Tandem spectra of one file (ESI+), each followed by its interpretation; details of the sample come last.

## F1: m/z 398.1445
85.0290:53[C4H5O2+] 111.0445:51[C6H7O2+] 127.0394:69[C6H7O3+] 131.0706:49[C6H11O3+] 299.1281:48 317.1024:73[C17H17O6+ (loss of CH7NO3)] 317.1391:43 335.1119:51 345.1338:74 363.1082:100[C18H19O8+ (loss of H2O + NH3)] 363.1449:97 380.1296:65 381.1203:97[C18H21O9+ (loss of NH3)] 381.1591:86
Call: Ion formula C18H24NO9+; adduct and structure open. Estimated probability 0.93. It comes off at 3.6 min.

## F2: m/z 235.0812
101.0238:14[C4H5O3+ (loss of C5H10O4)] 119.0342:18[C4H7O4+ (loss of C5H8O3)] 143.0340:100[C6H7O4+ (loss of C3H8O3)] 153.0183:4 203.1180:5
Call: C9H15O7+; most likely C9H14O7 as [M+H]+. No structure assigned. Likely class: Carboxylic acids and derivatives. Estimated probability 0.99. It comes off at 3.7 min.
Structure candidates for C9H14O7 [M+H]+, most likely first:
  Trimethyl citrate, COC(=O)CC(O)(CC(=O)OC)C(=O)OC (0.30)
  3-ethoxycarbonyl-3-hydroxy-5-methoxy-5-oxopentanoic acid, CCOC(=O)C(O)(CC(=O)O)CC(=O)OC (0.05)
  something else (0.65)

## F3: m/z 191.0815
113.0600:4[C6H9O2+ (loss of C4H2N2)] 147.0553:80[C8H7N2O+ (loss of C2H4O)] 173.0712:9[C10H9N2O+ (loss of H2O)] 173.1075:5 191.0817:100[precursor]
Call: Ion formula C10H11N2O2+; adduct and structure open. Estimated probability 1.00. It comes off at 3.6 min.

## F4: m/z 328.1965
89.0603:27[C4H9O2+] 117.0549:100[C5H9O3+] 124.0759:12 133.0860:15[C6H13O3+ (loss of C7H17NO5)] 247.0966:11 250.1064:12 265.1075:13 268.1186:10 275.1281:10 293.1027:18 293.1386:12 296.1138:12 310.1284:18 311.1171:29
Call: C13H30NO8+; most likely C13H26O8 as [M+NH4]+. No structure assigned. Estimated probability 0.93. It comes off at 3.8 min.
Structure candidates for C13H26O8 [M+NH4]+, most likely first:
  COC(=O)COCCOCCOCCOCCOCCO (0.18)
  something else (0.82)

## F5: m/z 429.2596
95.0498:10[C6H7O+] 101.0603:17[C5H9O2+] 121.0651:10[C8H9O+] 124.0760:16[C7H10NO+] 147.1170:14[C11H15+] 148.0755:16[C9H10NO+] 166.0863:25[C9H12NO2+] 375.2280:16[C21H31N2O4+ (loss of 3 H2O)] 376.1500:11 393.2384:51[C21H33N2O5+ (loss of 2 H2O)] 394.1175:12 394.1616:20 411.2496:100[C21H35N2O6+ (loss of H2O)] 412.1740:13
Call: C21H37N2O7+; most likely C21H36N2O7 as [M+H]+. No structure assigned. Estimated probability 0.84. It comes off at 4.1 min.

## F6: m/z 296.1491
127.0391:27[C6H7O3+ (loss of C9H15NO2)] 169.0495:18[C8H9O4+ (loss of C7H13NO)] 176.1067:13[C11H14NO+ (loss of C4H8O4)] 197.0445:48[C9H9O5+ (loss of C6H13N)] 204.1017:27[C12H14NO2+ (loss of C3H8O3)] 218.1172:13[C13H16NO2+ (loss of C2H6O3)] 222.1488:16[C13H20NO2+ (loss of C2H2O3)] 232.0966:22[C13H14NO3+ (loss of C2H8O2)] 236.1282:13[C13H18NO3+ (loss of C2H4O2)] 236.1642:10 246.1123:11[C14H16NO3+ (loss of CH6O2)] 264.1231:90[C14H18NO4+ (loss of CH4O)] 278.1390:24[C15H20NO4+ (loss of H2O)] 296.1501:100[precursor]
Call: Ion formula C15H22NO5+; adduct and structure open. Estimated probability 0.99. It comes off at 3.9 min.

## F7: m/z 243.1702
86.0970:22[C5H12N+ (loss of C7H11NO3)] 130.0864:100[C6H12NO2+ (loss of C6H11NO)] 243.1711:11[precursor]
Call: C12H23N2O3+; most likely C12H22N2O3 as [M+H]+. No structure assigned. Likely class: Carboxylic acids and derivatives. Estimated probability 0.98. It comes off at 3.8 min.

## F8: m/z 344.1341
148.1118:37 203.1065:35[C13H15O2+ (loss of C2H7NO6)] 235.0959:40 245.1169:44 249.0752:33 263.0918:58[C14H15O5+ (loss of CH7NO3)] 263.1281:48 281.1024:61[C14H17O6+ (loss of CH5NO2)] 291.0869:34[C15H15O6+ (loss of 2 H2O + NH3)] 291.1230:71 309.0973:100[C15H17O7+ (loss of H2O + NH3)] 309.1339:95 327.1080:65[C15H19O8+ (loss of NH3)] 327.1449:66
Call: Ion formula C15H22NO8+; adduct and structure open. Estimated probability 1.00. It comes off at 3.8 min.

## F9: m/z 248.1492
96.0813:47[C6H10N+ (loss of C5H12O5)] 97.0653:64[C6H9O+ (loss of C5H13NO4)] 112.0761:53[C6H10NO+ (loss of C5H12O4)] 113.0601:41[C6H9O2+ (loss of C5H13NO3)] 114.0916:37[C6H12NO+ (loss of C5H10O4)] 138.0915:38[C8H12NO+ (loss of C3H10O4)] 139.0755:40[C8H11O2+ (loss of C3H11NO3)] 142.0863:31[C7H12NO2+ (loss of C4H10O3)] 157.0861:100[C8H13O3+ (loss of C3H9NO2)] 174.1135:34[C8H16NO3+ (loss of C3H6O2)] 185.0447:28 198.1125:31[C10H16NO3+ (loss of CH6O2)] 216.1241:46[C10H18NO4+ (loss of CH4O)] 230.1177:49
Call: C11H22NO5+; most likely C11H21NO5 as [M+H]+. No structure assigned. Estimated probability 0.95. It comes off at 3.7 min.

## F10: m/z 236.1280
144.0279:5 147.0680:7 161.0835:6 176.0715:3 176.1070:38[C11H14NO+ (loss of C2H4O2)] 204.1020:100[C12H14NO2+ (loss of CH4O)] 204.1391:4 218.0812:8 218.1163:3 218.1536:4 236.1286:68[precursor]
Call: C13H18NO3+; most likely C13H17NO3 as [M+H]+. No structure assigned. Estimated probability 0.87. It comes off at 4.1 min.

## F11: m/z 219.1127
132.0808:7[C9H10N+ (loss of C3H5NO2)] 159.0917:58[C10H11N2+ (loss of C2H4O2)] 160.0757:100[C10H10NO+ (loss of C2H5NO)] 177.1022:30[C10H13N2O+ (loss of C2H2O)] 201.1023:17[C12H13N2O+ (loss of H2O)] 202.0862:18[C12H12NO2+ (loss of NH3)] 219.1137:22[precursor]
Call: C12H15N2O2+; most likely C12H14N2O2 as [M+H]+. No structure assigned. Estimated probability 0.99. It comes off at 3.8 min.
Structure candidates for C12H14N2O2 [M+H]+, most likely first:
  N-Acetylserotonin, CC(=O)NCCc1c[nH]c2ccc(O)cc12 (0.11)
  3a-acetoxyl-1,2,3,3a,8,8a-hexahydropyrrolo-[2,3-b]indol, CC(=O)OC12CCNC1Nc1ccccc12 (0.03)
  something else (0.86)

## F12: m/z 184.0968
81.0704:4 96.0813:5[C6H10N+ (loss of C3H4O3)] 110.0604:44[C6H8NO+ (loss of C3H6O2)] 124.0759:65[C7H10NO+ (loss of C2H4O2)] 125.0599:4[C7H9O2+ (loss of C2H5NO)] 142.0863:6[C7H12NO2+ (loss of C2H2O)] 152.0706:100[C8H10NO2+ (loss of CH4O)] 166.0859:3 184.0969:30[precursor]
Call: C9H14NO3+; most likely C9H13NO3 as [M+H]+. No structure assigned. Estimated probability 0.82. It comes off at 3.6 min.

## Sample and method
Source given for the study: environmental samples
Instrument: Q Exactive
Preparation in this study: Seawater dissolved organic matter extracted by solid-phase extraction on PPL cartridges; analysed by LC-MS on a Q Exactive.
Material: seawater dissolved organic matter
Setting: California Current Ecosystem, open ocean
Extract: solid-phase extraction, PPL cartridge
Project: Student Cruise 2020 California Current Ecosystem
